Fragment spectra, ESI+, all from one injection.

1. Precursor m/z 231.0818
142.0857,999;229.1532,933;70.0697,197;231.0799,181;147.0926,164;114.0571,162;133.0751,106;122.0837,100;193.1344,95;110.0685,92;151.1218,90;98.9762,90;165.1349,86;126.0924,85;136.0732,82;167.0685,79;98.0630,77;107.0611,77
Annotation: Not annotated. Elutes at 0.5 min.

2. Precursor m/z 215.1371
116.0714,999 = C5H10NO2+ (C5H9NO lost);125.0717,690 = C6H9N2O+ (C4H10O2 lost);70.0703,415;72.0857,337;195.0760,63;84.9626,61;153.0665,49 = C7H9N2O2+ (C3H10O lost);98.9786,40
Annotation: Ion C10H19N2O3+, likely [M+H]+ of C10H18N2O3; structure open. Elutes at 0.5 min.

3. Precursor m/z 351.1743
230.1362,999 = C11H20NO4+ (C3H7NO4 lost);267.1312,858;164.1055,579 = C10H14NO+ (C4H13NO7 lost);212.1258,437 = C11H18NO3+ (C3H9NO5 lost);315.1529,353 = C14H23N2O6+ (2 H2O lost);86.0997,286;297.1418,231 = C14H21N2O5+ (3 H2O lost);202.0685,190 = C8H12NO5+ (C6H15NO3 lost);154.0491,172 = C7H8NO3+ (C7H19NO5 lost);189.1214,145 = C8H17N2O3+ (C6H10O5 lost);144.0652,138 = C6H10NO3+;128.1082,130 = C7H14NO+;231.1382,113;268.1368,113;194.1149,92;168.1006,85 = C9H14NO2+ (C5H13NO6 lost);156.0638,82 = C7H10NO3+ (C7H17NO5 lost);140.0677,74
Annotation: Ion C14H27N2O8+, likely [M+H]+ of C14H26N2O8; structure open. Elutes at 0.6 min.
Chance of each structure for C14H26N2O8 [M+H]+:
CC(C)CC(NCC(=O)C(O)C(O)C(O)CO)C(=O)NCC(=O)O (in silico) 10%
CCC(C)C(NCC(=O)C(O)C(O)C(O)CO)C(=O)NCC(=O)O (in silico) 4%
not listed 86%

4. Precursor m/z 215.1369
116.0712,999 = C5H10NO2+ (C5H9NO lost);72.0854,416;70.0703,311;125.0712,155 = C6H9N2O+ (C4H10O2 lost)
Annotation: Ion C10H19N2O3+, likely [M+H]+ of C10H18N2O3; structure open. Elutes at 0.6 min.

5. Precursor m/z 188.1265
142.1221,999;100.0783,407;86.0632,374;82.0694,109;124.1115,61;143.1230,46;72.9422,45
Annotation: No confident match or formula. Elutes at 0.6 min.

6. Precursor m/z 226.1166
152.0811,999 = C7H10N3O+ (C3H6O2 lost);120.0820,488 = C8H10N+ (C2H6N2O3 lost);226.1135,187;208.1062,180 = C10H14N3O2+ (H2O lost);166.0853,176 = C9H12NO2+ (CH4N2O lost);180.1111,145 = C9H14N3O+ (CH2O2 lost);138.0913,124 = C8H12NO+ (C2H4N2O2 lost);181.0929,98;110.0987,97;124.0533,94;162.0516,88;167.0704,86 = C9H11O3+ (CH5N3 lost);153.0879,61;131.0504,59 = C9H7O+ (CH9N3O2 lost);125.0738,54;162.0960,51;110.0663,50;70.0702,47
Annotation: Ion C10H16N3O3+, likely [M+H]+ of C10H15N3O3; structure open. Likely class: Diazines. Elutes at 0.6 min.

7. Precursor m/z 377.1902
216.1211,999 = C10H18NO4+ (C6H11NO4 lost);293.1477,338 = C15H21N2O4+ (CH8O4 lost);341.1688,262 = C16H25N2O6+ (2 H2O lost);198.1112,193 = C10H16NO3+ (C6H13NO5 lost);150.0904,175 = C9H12NO+;217.1232,100;116.0720,82 = C5H10NO2+;180.0999,74 = C10H14NO2+ (C6H15NO6 lost);215.1360,73;359.1782,63 = C16H27N2O7+ (H2O lost);234.1325,46 = C10H20NO5+ (C6H9NO3 lost);342.1720,40
Annotation: Ion C16H29N2O8+, likely [M+H]+ of C16H28N2O8; structure open. Likely class: Carboxylic acids and derivatives. Elutes at 0.7 min.
Chance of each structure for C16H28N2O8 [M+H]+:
CC(C)C(NCC(=O)C(O)C(O)C(O)CO)C(=O)N1CCCC1C(=O)O (in silico) 14%
not listed 86%

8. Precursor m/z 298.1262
234.1106,999 = C13H16NO3+ (CH2O2 + H2O lost);262.1046,439 = C14H16NO4+ (2 H2O lost);120.0817,439 = C8H10N+ (C6H10O6 lost);131.0575,352;216.1001,351 = C13H14NO2+ (CH6O4 lost);132.0816,336 = C9H10N+ (C5H10O6 lost);162.0885,290;144.0806,251 = C10H10N+ (C4H10O6 lost);130.0656,215 = C9H8N+ (C5H12O6 lost);198.0886,206;87.0347,192;91.0574,181;280.1177,140 = C14H18NO5+ (H2O lost);222.0406,135;105.0730,134;103.0565,121;156.0781,110;283.0543,109
Annotation: Ion C14H20NO6+, likely [M+H]+ of C14H19NO6; structure open. Elutes at 0.8 min.
Chance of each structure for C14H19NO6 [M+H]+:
O=C(O)C(Cc1ccccc1)NCC1(O)OCC(O)C1O 28%
O=CC(NC(Cc1ccccc1)C(=O)O)C(O)C(O)CO (in silico) 5%
O=C(O)C(Cc1ccccc1)N=CC(O)C(O)C(O)CO (in silico) 3%
not listed 64%

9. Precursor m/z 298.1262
234.1095,999;120.0809,402 = C8H10N+ (C6H10O6 lost);132.0798,344 = C9H10N+ (C5H10O6 lost);262.1051,326 = C14H16NO4+ (2 H2O lost);216.0998,229 = C13H14NO2+ (CH6O4 lost);131.0572,206;144.0796,195 = C10H10N+ (C4H10O6 lost);280.1163,187 = C14H18NO5+ (H2O lost);235.1147,166;156.0797,149 = C11H10N+ (C3H10O6 lost);162.0902,122 = C10H12NO+ (C4H8O5 lost);91.0570,122;130.0663,107 = C9H8N+ (C5H12O6 lost);283.0533,100;198.0894,91 = C13H12NO+ (CH8O5 lost);105.0711,85 = C8H9+ (C6H11NO6 lost);107.0511,77;134.0959,76 = C9H12N+ (C5H8O6 lost)
Annotation: Ion C14H20NO6+, likely [M+H]+ of C14H19NO6; structure open. Elutes at 0.8 min.
Chance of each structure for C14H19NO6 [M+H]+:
O=C(O)C(Cc1ccccc1)NCC1(O)OCC(O)C1O 28%
O=CC(NC(Cc1ccccc1)C(=O)O)C(O)C(O)CO (in silico) 5%
O=C(O)C(Cc1ccccc1)N=CC(O)C(O)C(O)CO (in silico) 3%
not listed 64%

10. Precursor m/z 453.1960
227.1005,999;116.0713,543 = C5H10NO2+;181.0956,180 = C9H13N2O2+;209.0898,179;228.1046,123;84.0477,117
Annotation: The ion is C20H29N4O8+. Elutes at 0.8 min.

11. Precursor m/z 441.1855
280.1153,999 = C14H18NO5+ (C6H11NO4 lost);405.1634,524 = C20H25N2O7+ (2 H2O lost);357.1416,501 = C19H21N2O5+ (CH8O4 lost);136.0749,231 = C8H10NO+;262.1043,205;281.1152,183;116.0719,139 = C5H10NO2+;279.1299,136;358.1441,127;242.1001,118 = C11H16NO5+ (C9H13NO4 lost);406.1656,102;359.1580,96 = C19H23N2O5+ (CH6O4 lost);178.0848,83 = C10H12NO2+;187.0726,79 = C7H11N2O4+;214.0835,75;147.0443,71 = C9H7O2+;160.0745,68 = C10H10NO+;423.1729,61 = C20H27N2O8+ (H2O lost)
Annotation: Ion C20H29N2O9+, likely [M+H]+ of C20H28N2O9; structure open. Elutes at 1.0 min.
Chance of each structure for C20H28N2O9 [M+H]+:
O=C(CNC(Cc1ccc(O)cc1)C(=O)N1CCCC1C(=O)O)C(O)C(O)C(O)CO (in silico) 7%
O=C(O)C1CCCN1C(=O)C(Cc1ccc(O)cc1)NCC1(O)OC(CO)C(O)C1O (in silico) 6%
not listed 87%

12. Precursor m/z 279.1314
136.0753,999 = C8H10NO+ (C6H9NO3 lost);91.0570,306;116.0712,299 = C5H10NO2+ (C9H9NO2 lost);119.0500,212 = C8H7O+ (C6H12N2O3 lost);70.0709,108;137.0790,94;120.0817,52 = C8H10N+ (C6H9NO4 lost);120.0557,50;118.0649,49 = C8H8N+ (C6H11NO4 lost);132.0818,48 = C9H10N+ (C5H9NO4 lost);212.9443,44;195.1158,41
Annotation: tyrosyl-proline, NC(Cc1ccc(O)cc1)C(=O)N1CCCC1C(=O)O or a close isomer (C14H18N2O4, [M+H]+). Elutes at 1.1 min.
Chance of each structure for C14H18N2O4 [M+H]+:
tyrosyl-proline, NC(Cc1ccc(O)cc1)C(=O)N1CCCC1C(=O)O 94%
not listed 6%

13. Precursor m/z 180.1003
180.1002,999 = precursor;138.0545,362 = C7H8NO2+ (C3H6 lost);139.0625,347;164.0694,158 = C9H10NO2+ (CH4 lost);120.0419,102;97.9713,93;91.0567,86;118.9428,46;152.0698,43 = C8H10NO2+ (C2H4 lost);165.0764,35;130.0674,33
Annotation: The ion is C10H14NO2+. Elutes at 1.2 min.
Chance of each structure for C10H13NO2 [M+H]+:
Risocaine, CCCOC(=O)c1ccc(N)cc1 12%
not listed 88%

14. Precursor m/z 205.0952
118.0657,999 = C8H8N+ (piece *c1c[nH]c2ccccc12);146.0594,888 = C9H8NO+ (C2H5NO lost);144.0800,402 = C10H10N+ (CH3NO2 lost);143.0724,395;132.0808,258 = C9H10N+ (piece *Cc1c[nH]c2ccccc12);142.0642,189 = C10H8N+ (CH5NO2 lost);115.0555,176 = C9H7+ (C2H6N2O2 lost);170.0585,167 = C11H8NO+ (H2O + NH3 lost);130.0653,155 = C9H8N+ indolylmethyl (quinolinium);159.0907,140 = C10H11N2+ tryptophan immonium;188.0685,127 = C11H10NO2+ (NH3 lost);117.0585,114;147.0620,74;119.0686,52;91.0575,47
Annotation: Neutral formula C11H12N2O2 ([M+H]+); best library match Tryptophan, SMILES NC(Cc1c[nH]c2ccccc12)C(=O)O. Elutes at 1.3 min.

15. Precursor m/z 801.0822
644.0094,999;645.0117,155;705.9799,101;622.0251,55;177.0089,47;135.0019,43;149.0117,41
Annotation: No annotation. Elutes at 1.6 min.

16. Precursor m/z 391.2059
230.1375,999 = C11H20NO4+ (C6H11NO4 lost);212.1255,284 = C11H18NO3+ (C6H13NO5 lost);307.1622,265;164.1068,247 = C10H14NO+;355.1845,233 = C17H27N2O6+ (2 H2O lost);116.0730,105;356.1873,102;231.1418,94;309.1818,82 = C16H25N2O4+ (CH6O4 lost);337.1722,76;308.1663,64;242.0969,60;213.1299,56;229.1522,55 = C11H21N2O3+ (C6H10O5 lost);128.1057,52 = C7H14NO+;194.1149,49;339.1885,45;196.1302,42
Annotation: Ion C17H31N2O8+, likely [M+H]+ of C17H30N2O8; structure open. Elutes at 1.7 min.
Chance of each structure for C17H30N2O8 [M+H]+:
CC(C)CC(NCC(=O)C(O)C(O)C(O)CO)C(=O)N1CCCC1C(=O)O (in silico) 17%
CCC(C)C(NCC(=O)C(O)C(O)C(O)CO)C(=O)N1CCCC1C(=O)O (in silico) 3%
not listed 80%

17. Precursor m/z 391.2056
230.1359,999 = C11H20NO4+ (C6H11NO4 lost);307.1642,337 = C16H23N2O4+ (CH8O4 lost);212.1270,293 = C11H18NO3+ (C6H13NO5 lost);355.1840,255 = C17H27N2O6+ (2 H2O lost);164.1064,228 = C10H14NO+;231.1405,155;248.1492,129 = C11H22NO5+ (C6H9NO3 lost);309.1799,118 = C16H25N2O4+ (CH6O4 lost);196.1307,99 = C11H18NO2+ (C6H13NO6 lost);242.0978,83;356.1917,66;116.0730,63;86.0996,57;170.1164,57 = C9H16NO2+;184.0957,54 = C9H14NO3+;229.1506,54;144.0658,51 = C6H10NO3+;194.1155,50 = C11H16NO2+ (C6H15NO6 lost)
Annotation: Ion C17H31N2O8+, likely [M+H]+ of C17H30N2O8; structure open. Likely class: Carboxylic acids and derivatives. Elutes at 1.7 min.
Chance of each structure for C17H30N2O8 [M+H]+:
CC(C)CC(NCC(=O)C(O)C(O)C(O)CO)C(=O)N1CCCC1C(=O)O (in silico) 17%
CCC(C)C(NCC(=O)C(O)C(O)C(O)CO)C(=O)N1CCCC1C(=O)O (in silico) 3%
not listed 80%

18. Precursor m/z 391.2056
230.1359,999 = C11H20NO4+ (C6H11NO4 lost);355.1848,339 = C17H27N2O6+ (2 H2O lost);307.1633,312 = C16H23N2O4+ (CH8O4 lost);212.1267,209 = C11H18NO3+ (C6H13NO5 lost);231.1395,135;164.1055,125 = C10H14NO+;242.1019,81 = C11H16NO5+ (C6H15NO3 lost);194.1146,69;373.1934,65 = C17H29N2O7+ (H2O lost);116.0705,64 = C5H10NO2+;229.1519,60 = C11H21N2O3+ (C6H10O5 lost);248.1465,59 = C11H22NO5+ (C6H9NO3 lost);213.1319,52;128.1057,50 = C7H14NO+;356.1850,47;184.0949,42 = C9H14NO3+;308.1692,42;337.1710,40
Annotation: Ion C17H31N2O8+, likely [M+H]+ of C17H30N2O8; structure open. Elutes at 1.9 min.
Chance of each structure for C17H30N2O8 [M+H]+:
CC(C)CC(NCC(=O)C(O)C(O)C(O)CO)C(=O)N1CCCC1C(=O)O (in silico) 17%
CCC(C)C(NCC(=O)C(O)C(O)C(O)CO)C(=O)N1CCCC1C(=O)O (in silico) 3%
not listed 80%

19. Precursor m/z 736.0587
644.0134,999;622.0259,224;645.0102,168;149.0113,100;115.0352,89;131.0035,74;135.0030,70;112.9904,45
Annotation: No confident match or formula. Elutes at 2.1 min.

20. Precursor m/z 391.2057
230.1362,999 = C11H20NO4+ (C6H11NO4 lost);307.1633,260 = C16H23N2O4+ (CH8O4 lost);355.1837,184 = C17H27N2O6+ (2 H2O lost);212.1257,151 = C11H18NO3+ (C6H13NO5 lost);164.1058,132 = C10H14NO+;231.1408,118;373.1912,78;194.1170,75 = C11H16NO2+ (C6H15NO6 lost);116.0727,72;248.1445,70;229.1515,58 = C11H21N2O3+ (C6H10O5 lost);356.1830,52;309.1803,50 = C16H25N2O4+ (CH6O4 lost);242.1010,45 = C11H16NO5+ (C6H15NO3 lost);216.1201,40 = C10H18NO4+ (C7H13NO4 lost)
Annotation: Ion C17H31N2O8+, likely [M+H]+ of C17H30N2O8; structure open. Elutes at 2.4 min.
Chance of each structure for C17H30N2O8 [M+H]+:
CC(C)CC(NCC(=O)C(O)C(O)C(O)CO)C(=O)N1CCCC1C(=O)O (in silico) 17%
CCC(C)C(NCC(=O)C(O)C(O)C(O)CO)C(=O)N1CCCC1C(=O)O (in silico) 3%
not listed 80%

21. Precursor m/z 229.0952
183.0900,999 = C12H11N2+ (CH2O2 lost);229.0942,509 = precursor;185.1047,250 = C12H13N2+ (CO2 lost);211.0836,233 = C13H11N2O+ (H2O lost);184.0924,91;184.0484,66;143.0717,57;186.1082,54;113.9644,50;141.0705,45 = C11H9+ (C2H4N2O2 lost)
Annotation: Ion C13H13N2O2+, likely [M+H]+ of C13H12N2O2; structure open. Elutes at 2.6 min.

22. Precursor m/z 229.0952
183.0899,999 = C12H11N2+ (CH2O2 lost);229.0948,752 = precursor;211.0840,326 = C13H11N2O+ (H2O lost);185.1056,252 = C12H13N2+ (CO2 lost);158.0956,188 = C11H12N+ (C2HNO2 lost);184.0927,102;157.0890,96;169.0756,65 = C11H9N2+ (C2H4O2 lost);143.0742,58
Annotation: Ion C13H13N2O2+, likely [M+H]+ of C13H12N2O2; structure open. Elutes at 2.6 min.

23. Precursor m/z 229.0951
183.0901,999 = C12H11N2+ (CH2O2 lost);229.0952,440 = precursor;211.0843,296 = C13H11N2O+ (H2O lost);185.1055,252 = C12H13N2+ (CO2 lost);158.0952,124 = C11H12N+ (C2HNO2 lost);184.0930,113
Annotation: Ion C13H13N2O2+, likely [M+H]+ of C13H12N2O2; structure open. Elutes at 2.6 min.

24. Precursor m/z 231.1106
158.0954,999 = C11H12N+ (C2H3NO2 lost);143.0724,453;168.0793,294 = C12H10N+ (CH5NO2 lost);130.0651,177 = C9H8N+ indolylmethyl (quinolinium);154.0644,119 = C11H8N+ (C2H7NO2 lost);156.0794,117 = C11H10N+ (C2H5NO2 lost);146.0598,112 = C9H8NO+ (C4H7NO lost);144.0788,111 = C10H10N+ (C3H5NO2 lost);157.0879,97;159.0985,89;169.0846,54;118.0662,53 = C8H8N+ (C5H7NO2 lost);167.0719,44;188.0690,41 = C11H10NO2+ (C2H5N lost)
Annotation: Level 2: Tetrahydroharman-3-carboxylic acid | C13H14N2O2 | [M+H]+ | CC1NC(C(=O)O)Cc2c1[nH]c1ccccc21. Elutes at 2.7 min.

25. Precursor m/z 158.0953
143.0725,999;142.0643,159 = C10H8N+ (CH4 lost);158.0956,156 = precursor;115.0562,111;144.0757,103;130.0651,82 = C9H8N+ (C2H4 lost);117.0593,77;156.0794,77;116.0615,49;128.0512,42
Annotation: The ion is C11H12N+. May be an in-source fragment. Elutes at 2.7 min.

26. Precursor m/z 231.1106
158.0953,999 = C11H12N+ (C2H3NO2 lost);143.0725,423;168.0795,322 = C12H10N+ (CH5NO2 lost);130.0652,170 = C9H8N+ indolylmethyl (quinolinium);154.0643,123 = C11H8N+ (C2H7NO2 lost);156.0799,109 = C11H10N+ (C2H5NO2 lost);146.0593,107 = C9H8NO+ (C4H7NO lost);157.0872,106;144.0786,106;159.0984,95;169.0849,63;188.0687,49 = C11H10NO2+ (C2H5N lost);118.0659,49 = C8H8N+ (C5H7NO2 lost);167.0716,49
Annotation: Putatively Tetrahydroharman-3-carboxylic acid (C13H14N2O2, [M+H]+): CC1NC(C(=O)O)Cc2c1[nH]c1ccccc21. Elutes at 2.7 min.

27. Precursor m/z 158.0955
143.0722,999;158.0949,144 = precursor;142.0646,128 = C10H8N+ (CH4 lost);115.0550,126 = C9H7+ (C2H5N lost);117.0589,92;144.0760,89;130.0658,78 = C9H8N+ (C2H4 lost);116.0625,75;156.0796,69;128.0500,40 = C9H6N+ (C2H6 lost)
Annotation: The ion is C11H12N+. May be an in-source fragment. Elutes at 2.8 min.

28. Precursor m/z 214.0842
168.0793,999 = C12H10N+ (CH2O2 lost);154.0645,337 = C11H8N+ (C2H4O2 lost);167.0718,308;169.0850,161;144.0800,65 = C10H10N+ (C3H2O2 lost);155.0694,65;130.0652,45 = C9H8N+ (C4H4O2 lost)
Annotation: Ion C13H12NO2+, likely [M+H]+ of C13H11NO2; structure open. Elutes at 2.8 min.
Chance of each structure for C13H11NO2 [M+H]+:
5-(1H-indol-3-yl)penta-2,4-dienoic acid, O=C(O)C=CC=Cc1c[nH]c2ccccc12 6%
2-(3H-pyrrolo[1,2-a]indol-3-yl)acetic acid, O=C(O)CC1C=Cn2c1cc1ccccc12 5%
not listed 89%

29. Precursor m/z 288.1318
158.0956,999 = C11H12N+ (C4H6N2O3 lost);144.0813,194 = C10H10N+ (C5H8N2O3 lost);168.0795,179 = C12H10N+ (C3H8N2O3 lost);143.0719,146;159.0952,114;154.0631,101 = C11H8N+ (C4H10N2O3 lost);170.0593,95 = C11H8NO+ (C4H10N2O2 lost);130.0652,79 = C9H8N+ (C6H10N2O3 lost);196.0740,64 = C13H10NO+ (C2H8N2O2 lost);132.0795,62 = C9H10N+ (C6H8N2O3 lost);143.1154,60;169.0883,55;85.0442,54;171.0625,48;156.0783,48;271.1043,46 = C15H15N2O3+ (NH3 lost);131.0027,45;170.0840,40
Annotation: The ion is C15H18N3O3+. Elutes at 2.9 min.

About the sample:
Source given for the study: food metagenome
Acquired on: maXis
Preparation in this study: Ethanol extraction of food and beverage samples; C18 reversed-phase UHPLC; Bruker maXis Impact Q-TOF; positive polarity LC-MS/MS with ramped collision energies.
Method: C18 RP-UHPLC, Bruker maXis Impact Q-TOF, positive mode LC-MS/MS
Extract: ethanol
Material: food and beverage
Data set: Global Foodomics dataset 3500
Repository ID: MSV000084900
